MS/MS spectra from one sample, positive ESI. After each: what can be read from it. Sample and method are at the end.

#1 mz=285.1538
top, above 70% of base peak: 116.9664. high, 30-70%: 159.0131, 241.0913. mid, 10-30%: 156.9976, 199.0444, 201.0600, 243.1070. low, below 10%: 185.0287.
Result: Not annotated. Retention 35.5 min.

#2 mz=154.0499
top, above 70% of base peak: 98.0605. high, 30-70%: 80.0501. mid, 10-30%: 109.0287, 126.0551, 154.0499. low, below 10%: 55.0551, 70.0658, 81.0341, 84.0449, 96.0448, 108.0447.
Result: Composition C7H8NO3+; not identified further. Confidence 0.98. Retention 34.0 min.
Peak assignments: 154.0499 C7H8NO3+ (precursor); 126.0551 C6H8NO2+ (loss of CO); 109.0287 C6H5O2+ (loss of CH3NO); 108.0447 C6H6NO+ (loss of CH2O2); 98.0605 C5H8NO+ (loss of C2O2); 96.0448 C5H6NO+ (loss of C2H2O2); 84.0449 C4H6NO+ (loss of C3H2O2); 81.0341 C5H5O+ (loss of C2H3NO2); 80.0501 C5H6N+ (loss of C2H2O3); 70.0658 C4H8N+ (loss of C3O3); 55.0551 C4H7+ (loss of C3HNO3)

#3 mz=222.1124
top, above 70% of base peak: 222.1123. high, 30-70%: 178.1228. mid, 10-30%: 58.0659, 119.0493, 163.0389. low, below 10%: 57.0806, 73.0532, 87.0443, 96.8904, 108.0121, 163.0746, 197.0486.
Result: Composition C12H16NO3+; not identified further. Confidence 1.00. Retention 35.9 min.
Peak assignments: 222.1123 C12H16NO3+ (precursor); 178.1228 C11H16NO+ (loss of CO2); 163.0389 C9H7O3+ (loss of C3H9N); 119.0493 C8H7O+ (loss of C4H9NO2); 87.0443 C4H7O2+ (loss of C8H9NO); 58.0659 C3H8N+ (loss of C9H8O3)
Chance of each structure for C12H16NO3 [M]+: C[N+](C)(C)CC(=O)c1ccc(C(=O)O)cc1 (in silico) 0.09; C[N+](C)(C)C(C(=O)O)C(=O)c1ccccc1 (in silico) 0.07; not listed 0.84

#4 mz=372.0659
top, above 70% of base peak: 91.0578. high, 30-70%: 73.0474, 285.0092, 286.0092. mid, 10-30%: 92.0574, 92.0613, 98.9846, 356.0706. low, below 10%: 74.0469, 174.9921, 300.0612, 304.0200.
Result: No annotation. Retention 35.9 min.

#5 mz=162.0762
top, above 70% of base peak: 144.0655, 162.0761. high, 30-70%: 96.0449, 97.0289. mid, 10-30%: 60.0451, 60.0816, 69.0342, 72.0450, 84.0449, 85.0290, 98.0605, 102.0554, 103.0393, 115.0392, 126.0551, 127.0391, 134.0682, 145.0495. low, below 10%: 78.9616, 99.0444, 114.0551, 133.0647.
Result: Level 4: C6H12NO4+. Retention 34.2 min.
Peak assignments: 162.0761 C6H12NO4+ (precursor); 145.0495 C6H9O4+ (loss of NH3); 144.0655 C6H10NO3+ (loss of H2O); 127.0391 C6H7O3+ (loss of H2O + NH3); 126.0551 C6H8NO2+ (loss of 2 H2O); 115.0392 C5H7O3+ (loss of CH5NO); 114.0551 C5H8NO2+ (loss of CH4O2); 103.0393 C4H7O3+ (loss of C2H5NO); 102.0554 C4H8NO2+ (loss of C2H4O2); 99.0444 C5H7O2+ (loss of CH5NO2); 98.0605 C5H8NO+ (loss of CH2O2 + H2O); 97.0289 C5H5O2+ (loss of CH7NO2); 96.0449 C5H6NO+ (loss of CH6O3); 85.0290 C4H5O2+ (loss of C2H7NO2); 84.0449 C4H6NO+ (loss of C2H6O3); 72.0450 C3H6NO+ (loss of C3H6O3); 69.0342 C4H5O+ (loss of C2H7NO3); 60.0816 C3H10N+ (loss of C3H2O4); 60.0451 C2H6NO+ (loss of C4H6O3)

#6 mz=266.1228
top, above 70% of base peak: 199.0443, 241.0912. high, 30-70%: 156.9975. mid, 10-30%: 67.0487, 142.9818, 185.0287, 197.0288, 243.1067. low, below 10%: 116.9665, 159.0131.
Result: Not annotated. Retention 35.6 min.

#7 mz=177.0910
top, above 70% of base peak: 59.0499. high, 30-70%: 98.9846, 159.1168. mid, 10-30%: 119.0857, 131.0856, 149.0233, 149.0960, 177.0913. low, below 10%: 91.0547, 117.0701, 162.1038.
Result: Composition C11H13O2+; not identified further. Confidence 1.00. Retention 35.1 min.
Peak assignments: 177.0913 C11H13O2+ (precursor); 149.0960 C10H13O+ (loss of CO); 131.0856 C10H11+ (loss of CH2O2); 119.0857 C9H11+ (loss of C2H2O2); 117.0701 C9H9+ (loss of C2H4O2); 91.0547 C7H7+ (loss of C4H6O2); 59.0499 C3H7O+ (loss of C8H6O)
Chance of each structure for C11H12O2 [M+H]+: Cinnamyl acetate, CC(=O)OCC=Cc1ccccc1 0.19; not listed 0.81

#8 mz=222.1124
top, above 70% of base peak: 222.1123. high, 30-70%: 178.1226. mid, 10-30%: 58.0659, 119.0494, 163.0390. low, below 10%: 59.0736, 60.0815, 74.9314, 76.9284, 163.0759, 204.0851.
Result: Composition C12H16NO3+; not identified further. Confidence 1.00. Retention 34.4 min.
Peak assignments: 222.1123 C12H16NO3+ (precursor); 178.1226 C11H16NO+ (loss of CO2); 163.0759 C10H11O2+ (loss of C2H5NO); 163.0390 C9H7O3+ (loss of C3H9N); 119.0494 C8H7O+ (loss of C4H9NO2); 60.0815 C3H10N+ (loss of C9H6O3); 58.0659 C3H8N+ (loss of C9H8O3)
Chance of each structure for C12H16NO3 [M]+: C[N+](C)(C)CC(=O)c1ccc(C(=O)O)cc1 (in silico) 0.09; C[N+](C)(C)C(C(=O)O)C(=O)c1ccccc1 (in silico) 0.07; not listed 0.84

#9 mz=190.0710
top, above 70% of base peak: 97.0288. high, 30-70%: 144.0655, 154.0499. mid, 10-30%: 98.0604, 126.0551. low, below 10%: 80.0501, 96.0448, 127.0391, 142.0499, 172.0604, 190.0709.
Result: Composition C7H12NO5+; not identified further. Confidence 1.00. Retention 34.0 min.
Peak assignments: 190.0709 C7H12NO5+ (precursor); 172.0604 C7H10NO4+ (loss of H2O); 154.0499 C7H8NO3+ (loss of 2 H2O); 144.0655 C6H10NO3+ (loss of CH2O2); 142.0499 C6H8NO3+ (loss of CH4O2); 127.0391 C6H7O3+ (loss of CH5NO2); 126.0551 C6H8NO2+ (loss of CH2O2 + H2O); 98.0604 C5H8NO+ (loss of C2H4O4); 97.0288 C5H5O2+ (loss of C2H7NO3); 96.0448 C5H6NO+ (loss of C2H6O4); 80.0501 C5H6N+ (loss of C2H6O5)

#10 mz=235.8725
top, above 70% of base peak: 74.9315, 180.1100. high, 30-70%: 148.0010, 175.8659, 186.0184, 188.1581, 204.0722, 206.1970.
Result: Not annotated. Retention 34.8 min.

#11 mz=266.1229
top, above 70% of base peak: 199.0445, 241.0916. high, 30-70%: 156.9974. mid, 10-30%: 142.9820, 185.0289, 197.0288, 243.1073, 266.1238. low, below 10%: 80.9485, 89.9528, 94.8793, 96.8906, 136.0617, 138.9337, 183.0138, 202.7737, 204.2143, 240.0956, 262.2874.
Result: Not annotated. Retention 34.6 min.

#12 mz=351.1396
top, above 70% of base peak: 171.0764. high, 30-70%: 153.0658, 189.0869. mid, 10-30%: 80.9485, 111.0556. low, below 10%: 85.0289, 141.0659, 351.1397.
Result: C13H23N2O9+; most likely C13H22N2O9 as [M+H]+. No structure assigned. Confidence 0.99. Retention 34.1 min.
Peak assignments: 351.1397 C13H23N2O9+ (precursor); 189.0869 C7H13N2O4+ (loss of C6H10O5); 171.0764 C7H11N2O3+ (loss of C6H12O6); 153.0658 C7H9N2O2+ (loss of C6H14O7); 141.0659 C6H9N2O2+; 111.0556 C5H7N2O+; 85.0289 C4H5O2+

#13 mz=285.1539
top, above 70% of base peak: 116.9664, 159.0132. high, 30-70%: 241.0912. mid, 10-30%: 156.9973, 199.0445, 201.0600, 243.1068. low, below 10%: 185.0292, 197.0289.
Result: Unassigned. Retention 34.9 min.

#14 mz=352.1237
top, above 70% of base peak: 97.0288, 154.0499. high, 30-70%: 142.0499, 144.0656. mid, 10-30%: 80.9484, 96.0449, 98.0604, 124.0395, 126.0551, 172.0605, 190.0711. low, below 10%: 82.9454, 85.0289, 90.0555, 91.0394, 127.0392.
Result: Composition C13H22NO10+; not identified further. Class: Organooxygen compounds. Confidence 0.99. Retention 34.0 min.
Peak assignments: 190.0711 C7H12NO5+ (loss of C6H10O5); 172.0605 C7H10NO4+ (loss of C6H12O6); 154.0499 C7H8NO3+ (loss of C6H14O7); 144.0656 C6H10NO3+; 142.0499 C6H8NO3+; 127.0392 C6H7O3+; 126.0551 C6H8NO2+; 124.0395 C6H6NO2+; 98.0604 C5H8NO+; 97.0288 C5H5O2+; 96.0449 C5H6NO+; 91.0394 C3H7O3+; 90.0555 C3H8NO2+; 85.0289 C4H5O2+

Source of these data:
Species named by the depositors: Bathymodiolus antarcticus|1684310
Instrument: Q Exactive
Preparation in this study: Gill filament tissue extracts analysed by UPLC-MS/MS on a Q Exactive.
Material: gill filament
Study: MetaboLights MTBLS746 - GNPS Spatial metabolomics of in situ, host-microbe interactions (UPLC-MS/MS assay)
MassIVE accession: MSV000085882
